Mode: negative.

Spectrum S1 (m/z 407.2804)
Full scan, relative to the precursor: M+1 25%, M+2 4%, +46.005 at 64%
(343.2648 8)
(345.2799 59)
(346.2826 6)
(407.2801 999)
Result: Composition C24H39O5-; not identified further. tR 642 s. Collision energy 30.
Peaks:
343.2648 C23H35O2- (CH2O2 + H2O lost)
345.2799 C23H37O2- (CH2O3 lost)
407.2801 precursor

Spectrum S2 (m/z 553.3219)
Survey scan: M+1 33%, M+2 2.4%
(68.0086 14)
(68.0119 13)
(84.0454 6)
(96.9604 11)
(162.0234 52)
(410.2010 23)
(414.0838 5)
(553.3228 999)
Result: Unassigned. tR 715 s. Collision energy 30.

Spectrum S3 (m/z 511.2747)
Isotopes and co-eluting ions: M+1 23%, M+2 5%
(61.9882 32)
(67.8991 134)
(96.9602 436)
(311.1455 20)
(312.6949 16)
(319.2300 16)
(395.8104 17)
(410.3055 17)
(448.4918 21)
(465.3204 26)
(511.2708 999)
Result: Likely formula C27H44O7S ([M-H]-, ion C27H43O7S-). tR 697 s. Collision energy 30.
Peaks:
96.9602 HO4S-
511.2708 precursor
Structure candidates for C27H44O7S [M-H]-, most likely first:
15% eurysterol B sulfonic acid, CC(C)CC=CC(C)C1CCC2C1(C)CCC1C23CC(O)C2(O)CC(OS(=O)(=O)O)CCC12CO3
5% CC(C)C(O)C(=O)CC(C)C1CCC2C3CC(O)C4CC(OS(=O)(=O)O)CCC4(C)C3=CCC12C
80% none of these

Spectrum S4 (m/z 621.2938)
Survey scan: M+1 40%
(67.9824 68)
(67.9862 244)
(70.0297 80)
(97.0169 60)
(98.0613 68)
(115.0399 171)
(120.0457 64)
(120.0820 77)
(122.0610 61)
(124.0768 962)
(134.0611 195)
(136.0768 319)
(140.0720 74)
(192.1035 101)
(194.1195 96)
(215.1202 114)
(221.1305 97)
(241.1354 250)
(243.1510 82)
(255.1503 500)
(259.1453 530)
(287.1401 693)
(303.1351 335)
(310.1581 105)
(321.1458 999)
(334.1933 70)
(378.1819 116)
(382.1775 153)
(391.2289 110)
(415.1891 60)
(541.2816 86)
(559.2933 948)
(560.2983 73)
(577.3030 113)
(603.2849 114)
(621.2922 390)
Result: Likely formula C33H42N4O8 ([M-H]-, ion C33H41N4O8-). tR 674 s. Collision energy 30.
Peaks:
70.0297 C3H4NO-
98.0613 C5H8NO-
115.0399 C5H7O3-
120.0457 C7H6NO-
120.0820 C8H10N-
122.0610 C7H8NO-
124.0768 C7H10NO-
134.0611 C8H8NO-
136.0768 C8H10NO-
140.0720 C7H10NO2-
192.1035 C11H14NO2-
241.1354 C15H17N2O-
243.1510 C15H19N2O-
255.1503 C16H19N2O-
259.1453 C15H19N2O2-
287.1401 C16H19N2O3-
303.1351 C16H19N2O4-
310.1581 C20H22O3-•
321.1458 C16H21N2O5-
378.1819 C22H24N3O3-
382.1775 C21H24N3O4-
391.2289 C26H31O3-
559.2933 C32H39N4O5- (CH2O3 lost)
577.3030 C32H41N4O6- (CO2 lost)
621.2922 precursor

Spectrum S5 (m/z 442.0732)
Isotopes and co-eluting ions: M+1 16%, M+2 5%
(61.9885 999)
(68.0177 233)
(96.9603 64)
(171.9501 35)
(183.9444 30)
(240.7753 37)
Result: Not annotated. tR 734 s. Collision energy 30.

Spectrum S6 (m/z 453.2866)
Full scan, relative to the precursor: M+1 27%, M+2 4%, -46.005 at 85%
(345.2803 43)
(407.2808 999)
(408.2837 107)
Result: Composition C25H41O7-; not identified further. tR 677 s. Collision energy 30.
Peaks:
345.2803 C23H37O2-
407.2808 C24H39O5- (CH2O2 lost)

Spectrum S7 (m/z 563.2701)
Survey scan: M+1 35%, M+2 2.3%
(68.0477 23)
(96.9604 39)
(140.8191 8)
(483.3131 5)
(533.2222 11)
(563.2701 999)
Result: No confident match or formula. tR 734 s. Collision energy 30.

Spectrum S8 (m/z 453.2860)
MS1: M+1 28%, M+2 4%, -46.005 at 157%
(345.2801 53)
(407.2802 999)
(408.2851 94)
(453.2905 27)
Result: Composition C25H41O7-; not identified further. tR 641 s. Collision energy 30.
Peaks:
345.2801 C23H37O2-
407.2802 C24H39O5- (CH2O2 lost)
453.2905 precursor

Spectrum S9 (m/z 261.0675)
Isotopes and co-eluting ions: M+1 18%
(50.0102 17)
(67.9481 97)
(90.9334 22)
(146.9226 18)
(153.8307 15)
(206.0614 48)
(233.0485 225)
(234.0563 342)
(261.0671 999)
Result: Likely formula C16H10N2O2 ([M-H]-, ion C16H9N2O2-). tR 703 s. Collision energy 30.
Peaks:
206.0614 C14H8NO- (C2HNO lost)
234.0563 C15H8NO2- (HCN lost)
261.0671 precursor
Structure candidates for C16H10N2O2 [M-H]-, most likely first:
13% 2,3-bis(4-hydroxyphenyl)but-2-enedinitrile, N#CC(=C(C#N)c1ccc(O)cc1)c1ccc(O)cc1
87% none of these

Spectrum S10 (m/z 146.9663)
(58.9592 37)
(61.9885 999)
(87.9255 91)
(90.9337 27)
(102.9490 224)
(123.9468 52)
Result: No confident match or formula. tR 715 s. Collision energy 30.

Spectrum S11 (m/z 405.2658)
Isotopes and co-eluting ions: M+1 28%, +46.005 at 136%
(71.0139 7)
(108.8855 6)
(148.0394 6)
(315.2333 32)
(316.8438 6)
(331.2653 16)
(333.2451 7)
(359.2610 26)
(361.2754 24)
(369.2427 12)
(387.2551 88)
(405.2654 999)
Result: Composition C24H37O5-; not identified further. tR 736 s. Collision energy 30.
Peaks:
71.0139 C3H3O2-
315.2333 C21H31O2- (C3H6O3 lost)
331.2653 C22H35O2- (C2H2O3 lost)
361.2754 C23H37O3- (CO2 lost)
369.2427 C24H33O3- (2 H2O lost)
387.2551 C24H35O4- (H2O lost)
405.2654 precursor

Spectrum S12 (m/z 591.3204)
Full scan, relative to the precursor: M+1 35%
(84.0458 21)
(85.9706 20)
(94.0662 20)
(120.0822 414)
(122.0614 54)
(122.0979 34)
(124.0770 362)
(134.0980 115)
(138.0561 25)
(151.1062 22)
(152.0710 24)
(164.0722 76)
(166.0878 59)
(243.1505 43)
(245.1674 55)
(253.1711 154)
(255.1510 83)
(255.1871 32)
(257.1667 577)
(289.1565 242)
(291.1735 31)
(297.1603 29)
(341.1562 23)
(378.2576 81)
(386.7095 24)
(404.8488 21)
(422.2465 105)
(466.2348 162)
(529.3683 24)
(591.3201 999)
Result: Likely formula C33H44N4O6 ([M-H]-, ion C33H43N4O6-). tR 736 s. Collision energy 30.
Peaks:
120.0822 C8H10N-
122.0614 C7H8NO-
122.0979 C8H12N-
124.0770 C7H10NO-
134.0980 C9H12N-
138.0561 C7H8NO2-
152.0710 C8H10NO2-
164.0722 C9H10NO2-
166.0878 C9H12NO2-
243.1505 C15H19N2O-
253.1711 C17H21N2-
255.1510 C16H19N2O-
255.1871 C17H23N2-
257.1667 C16H21N2O-
289.1565 C16H21N2O3-
297.1603 C18H21N2O2-
378.2576 C26H34O2-•
466.2348 C26H32N3O5-
591.3201 precursor
Structure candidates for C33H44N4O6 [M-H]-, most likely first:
43% Urobilinogen, CCC1=C(C)C(Cc2[nH]c(Cc3[nH]c(CC4NC(=O)C(C)=C4CC)c(C)c3CCC(=O)O)c(CCC(=O)O)c2C)NC1=O
6% CCC1=C(C)C(Cc2[nH]c(Cc3[nH]c(CC4NC(=O)C(CC)=C4C)c(C)c3CCC(=O)O)c(CCC(=O)O)c2C)NC1=O
51% none of these

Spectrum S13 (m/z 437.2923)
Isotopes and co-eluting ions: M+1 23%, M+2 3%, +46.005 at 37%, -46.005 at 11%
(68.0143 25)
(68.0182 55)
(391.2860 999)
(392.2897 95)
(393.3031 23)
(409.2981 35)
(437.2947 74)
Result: Composition C25H41O6-; not identified further. Likely class: Steroids and steroid derivatives. tR 743 s. Collision energy 30.
Peaks:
391.2860 C24H39O4- (CH2O2 lost)
437.2947 precursor

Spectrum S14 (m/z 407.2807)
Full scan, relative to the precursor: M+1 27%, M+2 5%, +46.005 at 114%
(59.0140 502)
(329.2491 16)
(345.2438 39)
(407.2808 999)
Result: Composition C24H39O5-; not identified further. tR 660 s. Collision energy 30.
Peaks:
59.0140 C2H3O2-
345.2438 C22H33O3- (C2H6O2 lost)
407.2808 precursor

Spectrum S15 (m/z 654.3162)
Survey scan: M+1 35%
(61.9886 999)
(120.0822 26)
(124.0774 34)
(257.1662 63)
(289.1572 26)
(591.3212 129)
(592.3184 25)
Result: Not annotated. tR 742 s. Collision energy 30.

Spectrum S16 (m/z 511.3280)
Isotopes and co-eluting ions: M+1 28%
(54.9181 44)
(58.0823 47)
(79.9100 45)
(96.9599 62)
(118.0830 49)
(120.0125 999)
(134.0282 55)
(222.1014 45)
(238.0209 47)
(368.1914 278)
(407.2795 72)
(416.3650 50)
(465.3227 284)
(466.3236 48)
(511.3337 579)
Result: Not annotated. tR 659 s. Collision energy 30.

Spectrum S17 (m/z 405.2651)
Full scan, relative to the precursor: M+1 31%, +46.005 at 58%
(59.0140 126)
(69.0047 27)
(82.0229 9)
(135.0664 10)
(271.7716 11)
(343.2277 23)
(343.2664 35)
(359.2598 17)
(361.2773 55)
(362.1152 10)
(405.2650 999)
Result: Composition C24H37O5-; not identified further. tR 682 s. Collision energy 30.
Peaks:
59.0140 C2H3O2-
135.0664 C5H11O4-
343.2277 C22H31O3- (C2H6O2 lost)
359.2598 C23H35O3- (CH2O2 lost)
405.2650 precursor

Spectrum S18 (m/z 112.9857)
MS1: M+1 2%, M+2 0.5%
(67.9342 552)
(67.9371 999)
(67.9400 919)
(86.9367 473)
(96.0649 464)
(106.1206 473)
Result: Not annotated. tR 654 s. Collision energy 30.

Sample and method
Instrument: Thermo Scientific Q Exactive Plus
